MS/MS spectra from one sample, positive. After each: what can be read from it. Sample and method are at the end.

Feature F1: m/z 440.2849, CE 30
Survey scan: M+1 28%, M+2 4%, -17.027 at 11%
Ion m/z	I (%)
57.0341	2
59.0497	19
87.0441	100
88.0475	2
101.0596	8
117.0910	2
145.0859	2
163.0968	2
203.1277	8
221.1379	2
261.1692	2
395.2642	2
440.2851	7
C20H42NO9+ fits the precursor and fragments; [M+NH4]+ of C20H38O9. Structure not assigned. Observed at 766 s.
Peak formulas, by exact mass: m/z 59.0497 C3H7O+; m/z 87.0441 C4H7O2+; m/z 101.0596 C5H9O2+; m/z 203.1277 C10H19O4+; m/z 440.2851 C20H42NO9+ precursor

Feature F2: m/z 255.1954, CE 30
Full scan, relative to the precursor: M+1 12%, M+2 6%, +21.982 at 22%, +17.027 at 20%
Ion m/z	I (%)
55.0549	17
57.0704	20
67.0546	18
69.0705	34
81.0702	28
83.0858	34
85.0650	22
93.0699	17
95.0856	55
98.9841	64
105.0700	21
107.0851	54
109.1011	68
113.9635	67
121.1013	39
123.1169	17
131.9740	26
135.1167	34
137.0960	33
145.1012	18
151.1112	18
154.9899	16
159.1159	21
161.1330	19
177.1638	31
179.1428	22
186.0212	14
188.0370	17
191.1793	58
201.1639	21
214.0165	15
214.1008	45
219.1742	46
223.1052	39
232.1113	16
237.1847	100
Likely formula C15H26O3 ([M+H]+, ion C15H27O3+). Observed at 756 s.
Peak formulas, by exact mass: m/z 55.0549 C4H7+; m/z 57.0704 C4H9+; m/z 67.0546 C5H7+; m/z 69.0705 C5H9+; m/z 81.0702 C6H9+; m/z 83.0858 C6H11+; m/z 85.0650 C5H9O+; m/z 93.0699 C7H9+; m/z 95.0856 C7H11+; m/z 105.0700 C8H9+; m/z 107.0851 C8H11+; m/z 109.1011 C8H13+; m/z 121.1013 C9H13+; m/z 123.1169 C9H15+; m/z 135.1167 C10H15+; m/z 137.0960 C9H13O+; m/z 151.1112 C10H15O+; m/z 159.1159 C12H15+; m/z 161.1330 C12H17+; m/z 177.1638 C13H21+; m/z 179.1428 C12H19O+; m/z 191.1793 C14H23+; m/z 201.1639 C15H21+; m/z 219.1742 C15H23O+; m/z 237.1847 C15H25O2+

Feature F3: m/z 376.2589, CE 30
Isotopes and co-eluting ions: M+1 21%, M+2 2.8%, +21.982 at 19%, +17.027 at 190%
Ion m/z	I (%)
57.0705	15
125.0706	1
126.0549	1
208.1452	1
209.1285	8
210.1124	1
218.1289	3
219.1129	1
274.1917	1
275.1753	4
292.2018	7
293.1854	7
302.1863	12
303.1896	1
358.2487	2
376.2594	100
The ion is C21H34N3O3+. Class: Benzene and substituted derivatives. Observed at 757 s.
Peak formulas, by exact mass: m/z 57.0705 C4H9+; m/z 125.0706 C6H9N2O+; m/z 126.0549 C6H8NO2+; m/z 208.1452 C11H18N3O+; m/z 209.1285 C11H17N2O2+; m/z 210.1124 C11H16NO3+; m/z 218.1289 C12H16N3O+; m/z 219.1129 C12H15N2O2+; m/z 275.1753 C16H23N2O2+; m/z 292.2018 C16H26N3O2+; m/z 293.1854 C16H25N2O3+; m/z 302.1863 C17H24N3O2+; m/z 358.2487 C21H32N3O2+; m/z 376.2594 C21H34N3O3+ precursor

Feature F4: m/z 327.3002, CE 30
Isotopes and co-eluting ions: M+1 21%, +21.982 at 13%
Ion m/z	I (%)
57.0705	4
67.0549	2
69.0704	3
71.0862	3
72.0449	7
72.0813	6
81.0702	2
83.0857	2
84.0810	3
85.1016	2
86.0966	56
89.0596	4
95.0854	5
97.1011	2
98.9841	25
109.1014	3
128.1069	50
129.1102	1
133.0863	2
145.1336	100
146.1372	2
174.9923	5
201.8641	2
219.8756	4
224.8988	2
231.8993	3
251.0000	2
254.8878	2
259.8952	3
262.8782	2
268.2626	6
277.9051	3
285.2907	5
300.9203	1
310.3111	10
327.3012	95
Likely formula C19H38N2O2 ([M+H]+, ion C19H39N2O2+). Observed at 784 s.
Peak formulas, by exact mass: m/z 72.0449 C3H6NO+; m/z 72.0813 C4H10N+; m/z 86.0966 C5H12N+; m/z 95.0854 C7H11+; m/z 128.1069 C7H14NO+; m/z 145.1336 C7H17N2O+; m/z 268.2626 C17H34NO+; m/z 285.2907 C17H37N2O+; m/z 327.3012 C19H39N2O2+ precursor
Chance of each structure for C19H38N2O2 [M+H]+: CCCCCCCCCCCC(=O)NCCCCCNC(C)=O (in silico) 0.21; none of these 0.79

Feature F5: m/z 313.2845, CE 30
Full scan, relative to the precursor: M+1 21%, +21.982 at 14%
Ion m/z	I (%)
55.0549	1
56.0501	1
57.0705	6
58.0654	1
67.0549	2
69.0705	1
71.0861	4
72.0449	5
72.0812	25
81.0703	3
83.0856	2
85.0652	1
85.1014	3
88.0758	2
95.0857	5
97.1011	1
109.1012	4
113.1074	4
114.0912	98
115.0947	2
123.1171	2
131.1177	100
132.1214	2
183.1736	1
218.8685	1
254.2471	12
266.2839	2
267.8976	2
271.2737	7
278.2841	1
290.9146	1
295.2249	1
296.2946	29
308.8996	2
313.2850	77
The ion is C18H37N2O2+. Class: Carboximidic acids and derivatives. Observed at 775 s.
Peak formulas, by exact mass: m/z 57.0705 C4H9+; m/z 72.0449 C3H6NO+; m/z 72.0812 C4H10N+; m/z 95.0857 C7H11+; m/z 114.0912 C6H12NO+; m/z 131.1177 C6H15N2O+; m/z 254.2471 C16H32NO+; m/z 271.2737 C16H35N2O+; m/z 313.2850 C18H37N2O2+ precursor

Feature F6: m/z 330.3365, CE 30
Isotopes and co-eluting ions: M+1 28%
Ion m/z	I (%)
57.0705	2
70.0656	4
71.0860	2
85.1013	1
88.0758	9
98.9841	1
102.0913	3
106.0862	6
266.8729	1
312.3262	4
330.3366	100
The ion is C20H44NO2+. Observed at 778 s.
Peak formulas, by exact mass: m/z 57.0705 C4H9+; m/z 71.0860 C5H11+; m/z 85.1013 C6H13+; m/z 312.3262 C20H42NO+; m/z 330.3366 C20H44NO2+ precursor

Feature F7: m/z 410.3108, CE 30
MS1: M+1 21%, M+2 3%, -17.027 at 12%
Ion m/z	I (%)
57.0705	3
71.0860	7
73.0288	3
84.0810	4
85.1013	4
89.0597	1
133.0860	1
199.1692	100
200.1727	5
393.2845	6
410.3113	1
Likely formula C20H40O7 ([M+NH4]+, ion C20H44NO7+). Class: Fatty Acyls. Observed at 787 s.
Peak formulas, by exact mass: m/z 71.0860 C5H11+; m/z 199.1692 C12H23O2+; m/z 393.2845 C20H41O7+; m/z 410.3113 C20H44NO7+ precursor
Chance of each structure for C20H40O7 [M+NH4]+: CCCCCCCCCC(=O)OCCOCCOCCOCCOCCO 0.41; none of these 0.59

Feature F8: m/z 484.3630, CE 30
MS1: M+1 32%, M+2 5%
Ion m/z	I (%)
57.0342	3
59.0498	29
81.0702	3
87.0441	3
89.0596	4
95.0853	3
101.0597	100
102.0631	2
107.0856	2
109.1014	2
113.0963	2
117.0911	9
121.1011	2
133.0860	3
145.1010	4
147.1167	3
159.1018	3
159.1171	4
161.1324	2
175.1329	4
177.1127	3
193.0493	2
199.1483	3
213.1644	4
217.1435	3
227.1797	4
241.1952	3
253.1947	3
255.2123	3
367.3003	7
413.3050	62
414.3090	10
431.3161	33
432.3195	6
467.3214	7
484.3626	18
Likely formula C27H46O6 ([M+NH4]+, ion C27H50NO6+). Class: Steroids and steroid derivatives. Observed at 755 s.
Peak formulas, by exact mass: m/z 59.0498 C3H7O+; m/z 101.0597 C5H9O2+; m/z 117.0911 C6H13O2+; m/z 145.1010 C11H13+; m/z 159.1171 C12H15+; m/z 175.1329 C9H19O3+; m/z 213.1644 C16H21+; m/z 367.3003 C26H39O+; m/z 413.3050 C27H41O3+; m/z 431.3161 C27H43O4+; m/z 484.3626 C27H50NO6+ precursor
Chance of each structure for C27H46O6 [M+NH4]+: CC(CCC(O)C(C)C(=O)O)C1CCC2C3C(O)CC4CC(O)CCC4(C)C3CC(O)C12C 0.13; CC(CCCC(C)(O)C(=O)O)C1CCC2C3C(O)CC4CC(O)CCC4(C)C3CC(O)C12C 0.11; CC(CCC(O)C(C)C(=O)O)C1C(O)CC2C3C(O)CC4CC(O)CCC4(C)C3CCC21C 0.03; none of these 0.73

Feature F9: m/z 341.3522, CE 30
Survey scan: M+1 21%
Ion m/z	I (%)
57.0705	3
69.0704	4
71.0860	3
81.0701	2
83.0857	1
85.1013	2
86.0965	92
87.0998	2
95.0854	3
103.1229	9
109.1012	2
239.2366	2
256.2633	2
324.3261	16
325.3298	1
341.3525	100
Likely formula C21H44N2O ([M+H]+, ion C21H45N2O+). Class: Fatty Acyls. Observed at 776 s.
Peak formulas, by exact mass: m/z 69.0704 C5H9+; m/z 86.0965 C5H12N+; m/z 103.1229 C5H15N2+; m/z 324.3261 C21H42NO+; m/z 341.3525 C21H45N2O+ precursor
Chance of each structure for C21H44N2O [M+H]+: N-(5-aminopentyl)hexadecanamide, CCCCCCCCCCCCCCCC(=O)NCCCCCN (in silico) 0.11; none of these 0.89

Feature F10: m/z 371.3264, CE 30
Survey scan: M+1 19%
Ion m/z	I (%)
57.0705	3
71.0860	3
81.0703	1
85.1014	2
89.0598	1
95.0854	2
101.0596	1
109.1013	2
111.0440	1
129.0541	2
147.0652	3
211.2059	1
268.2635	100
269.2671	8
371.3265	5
The ion is C21H43N2O3+. Observed at 756 s.
Peak formulas, by exact mass: m/z 268.2635 C17H34NO+; m/z 371.3265 C21H43N2O3+ precursor

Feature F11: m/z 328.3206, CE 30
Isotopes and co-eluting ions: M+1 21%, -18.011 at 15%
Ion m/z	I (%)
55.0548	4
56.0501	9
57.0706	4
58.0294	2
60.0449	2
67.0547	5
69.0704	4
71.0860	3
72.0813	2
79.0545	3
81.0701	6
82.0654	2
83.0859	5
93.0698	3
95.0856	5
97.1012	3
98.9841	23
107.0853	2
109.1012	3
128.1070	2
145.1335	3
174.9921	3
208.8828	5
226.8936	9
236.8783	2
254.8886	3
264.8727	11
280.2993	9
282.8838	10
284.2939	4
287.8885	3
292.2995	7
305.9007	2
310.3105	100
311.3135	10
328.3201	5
The ion is C20H42NO2+. Observed at 786 s.
Peak formulas, by exact mass: m/z 56.0501 C3H6N+; m/z 57.0706 C4H9+; m/z 67.0547 C5H7+; m/z 81.0701 C6H9+; m/z 83.0859 C6H11+; m/z 95.0856 C7H11+; m/z 280.2993 C19H38N+; m/z 284.2939 C18H38NO+; m/z 292.2995 C20H38N+; m/z 310.3105 C20H40NO+; m/z 328.3201 C20H42NO2+ precursor

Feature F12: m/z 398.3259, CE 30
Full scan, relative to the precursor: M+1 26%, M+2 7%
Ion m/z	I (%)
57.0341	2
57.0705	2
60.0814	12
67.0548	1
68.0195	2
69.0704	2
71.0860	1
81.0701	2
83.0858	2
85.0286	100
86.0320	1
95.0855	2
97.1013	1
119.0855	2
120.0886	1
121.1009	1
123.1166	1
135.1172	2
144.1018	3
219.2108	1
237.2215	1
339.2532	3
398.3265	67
Level 3: CAR 16:1 | C23H43NO4 | [M+H]+. Observed at 773 s.
Peak formulas, by exact mass: m/z 60.0814 C3H10N+; m/z 85.0286 C4H5O2+; m/z 398.3265 C23H44NO4+ precursor

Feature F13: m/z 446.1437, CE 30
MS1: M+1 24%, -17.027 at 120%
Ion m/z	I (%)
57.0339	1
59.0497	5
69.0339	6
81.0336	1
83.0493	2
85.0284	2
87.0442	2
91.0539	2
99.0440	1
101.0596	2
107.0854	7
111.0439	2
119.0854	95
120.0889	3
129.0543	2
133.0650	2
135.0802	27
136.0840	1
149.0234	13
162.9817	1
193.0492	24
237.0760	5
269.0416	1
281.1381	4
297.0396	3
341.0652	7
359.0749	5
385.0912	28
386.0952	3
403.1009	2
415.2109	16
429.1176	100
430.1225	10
The ion is C22H24NO9+. This ion alone may not settle the call. Observed at 766 s.
Peak formulas, by exact mass: m/z 59.0497 C3H7O+; m/z 69.0339 C4H5O+; m/z 107.0854 C8H11+; m/z 119.0854 C9H11+; m/z 135.0802 C9H11O+; m/z 149.0234 C8H5O3+; m/z 193.0492 C10H9O4+; m/z 237.0760 C12H13O5+; m/z 341.0652 C18H13O7+; m/z 359.0749 C18H15O8+; m/z 385.0912 C20H17O8+; m/z 429.1176 C22H21O9+

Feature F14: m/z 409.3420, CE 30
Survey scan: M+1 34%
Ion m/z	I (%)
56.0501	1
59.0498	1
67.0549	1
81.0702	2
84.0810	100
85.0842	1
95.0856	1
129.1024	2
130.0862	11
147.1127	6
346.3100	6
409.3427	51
Likely formula C24H44N2O3 ([M+H]+, ion C24H45N2O3+). Class: Carboxylic acids and derivatives. Observed at 769 s.
Peak formulas, by exact mass: m/z 84.0810 C5H10N+; m/z 130.0862 C6H12NO2+; m/z 147.1127 C6H15N2O2+; m/z 346.3100 C23H40NO+; m/z 409.3427 C24H45N2O3+ precursor

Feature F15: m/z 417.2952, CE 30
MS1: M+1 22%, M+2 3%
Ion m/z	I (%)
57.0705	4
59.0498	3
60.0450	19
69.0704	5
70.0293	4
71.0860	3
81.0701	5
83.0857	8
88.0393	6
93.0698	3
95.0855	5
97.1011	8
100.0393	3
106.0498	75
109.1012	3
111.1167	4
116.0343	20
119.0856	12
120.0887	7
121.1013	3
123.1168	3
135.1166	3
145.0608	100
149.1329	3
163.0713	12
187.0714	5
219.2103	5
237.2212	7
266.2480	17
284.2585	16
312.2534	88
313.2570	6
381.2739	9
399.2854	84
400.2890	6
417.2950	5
Likely formula C21H40N2O6 ([M+H]+, ion C21H41N2O6+). Class: Carboxylic acids and derivatives. Observed at 786 s.
Peak formulas, by exact mass: m/z 57.0705 C4H9+; m/z 60.0450 C2H6NO+; m/z 69.0704 C5H9+; m/z 81.0701 C6H9+; m/z 83.0857 C6H11+; m/z 88.0393 C3H6NO2+; m/z 95.0855 C7H11+; m/z 97.1011 C7H13+; m/z 106.0498 C3H8NO3+; m/z 116.0343 C4H6NO3+; m/z 119.0856 C9H11+; m/z 145.0608 C5H9N2O3+; m/z 163.0713 C5H11N2O4+; m/z 187.0714 C7H11N2O4+; m/z 219.2103 C16H27+; m/z 237.2212 C16H29O+; m/z 266.2480 C17H32NO+; m/z 284.2585 C17H34NO2+; m/z 312.2534 C18H34NO3+; m/z 381.2739 C21H37N2O4+; m/z 399.2854 C21H39N2O5+; m/z 417.2950 C21H41N2O6+ precursor
Chance of each structure for C21H40N2O6 [M+H]+: CCCCCCCCCCCCCC(O)CC(=O)NCC(=O)NC(CO)C(=O)O (in silico) 0.15; CC(C)CCCCCCCCCCC(O)CC(=O)NCC(=O)NC(CO)C(=O)O (in silico) 0.06; none of these 0.79

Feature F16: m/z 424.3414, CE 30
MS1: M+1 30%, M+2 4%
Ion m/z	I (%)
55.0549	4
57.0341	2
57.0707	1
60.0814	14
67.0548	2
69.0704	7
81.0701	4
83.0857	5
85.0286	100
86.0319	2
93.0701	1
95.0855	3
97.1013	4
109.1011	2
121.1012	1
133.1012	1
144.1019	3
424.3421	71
The ion is C25H46NO4+. Class: Fatty Acyls. Observed at 779 s.
Peak formulas, by exact mass: m/z 60.0814 C3H10N+; m/z 69.0704 C5H9+; m/z 83.0857 C6H11+; m/z 85.0286 C4H5O2+; m/z 424.3421 C25H46NO4+ precursor

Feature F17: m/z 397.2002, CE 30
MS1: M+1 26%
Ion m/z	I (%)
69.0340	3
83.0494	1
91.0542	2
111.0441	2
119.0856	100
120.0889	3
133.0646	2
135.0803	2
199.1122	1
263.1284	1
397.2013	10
The ion is C24H29O5+. Observed at 765 s.
Peak formulas, by exact mass: m/z 119.0856 C9H11+; m/z 397.2013 C24H29O5+ precursor
Chance of each structure for C24H30O6 [M+H-H2O]+: Dimethyldibenzylidene sorbitol, Cc1ccc(C2OC3COC(c4ccc(C)c(C)c4)OC3C(C(O)CO)O2)cc1C 0.21; Cc1ccc(C)c(C2OC3COC(c4cc(C)ccc4C)OC3C(C(O)CO)O2)c1 0.07; none of these 0.72

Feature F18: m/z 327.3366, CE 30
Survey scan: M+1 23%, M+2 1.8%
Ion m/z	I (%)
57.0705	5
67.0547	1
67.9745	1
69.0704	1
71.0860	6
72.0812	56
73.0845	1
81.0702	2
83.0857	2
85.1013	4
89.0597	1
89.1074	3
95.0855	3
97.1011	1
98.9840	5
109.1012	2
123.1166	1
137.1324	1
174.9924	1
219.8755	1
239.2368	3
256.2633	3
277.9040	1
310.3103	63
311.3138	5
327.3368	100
[M+H]+, C20H42N2O, CCCCCCCCCCCCCCCC(=O)NCCCCN, palmitoylputrescine [level 2] Branching and double-bond position are not determined by this spectrum. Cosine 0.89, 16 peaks. Observed at 772 s.
Peak formulas, by exact mass: m/z 57.0705 C4H9+; m/z 67.0547 C5H7+; m/z 69.0704 C5H9+; m/z 71.0860 C5H11+; m/z 72.0812 C4H10N+; m/z 81.0702 C6H9+; m/z 83.0857 C6H11+; m/z 85.1013 C6H13+; m/z 89.1074 C4H13N2+; m/z 95.0855 C7H11+; m/z 97.1011 C7H13+; m/z 109.1012 C8H13+; m/z 123.1166 C9H15+; m/z 137.1324 C10H17+; m/z 239.2368 C16H31O+; m/z 256.2633 C16H34NO+; m/z 310.3103 C20H40NO+; m/z 327.3368 C20H43N2O+ precursor

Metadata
Acquired on: Thermo Scientific Q Exactive Plus
MassIVE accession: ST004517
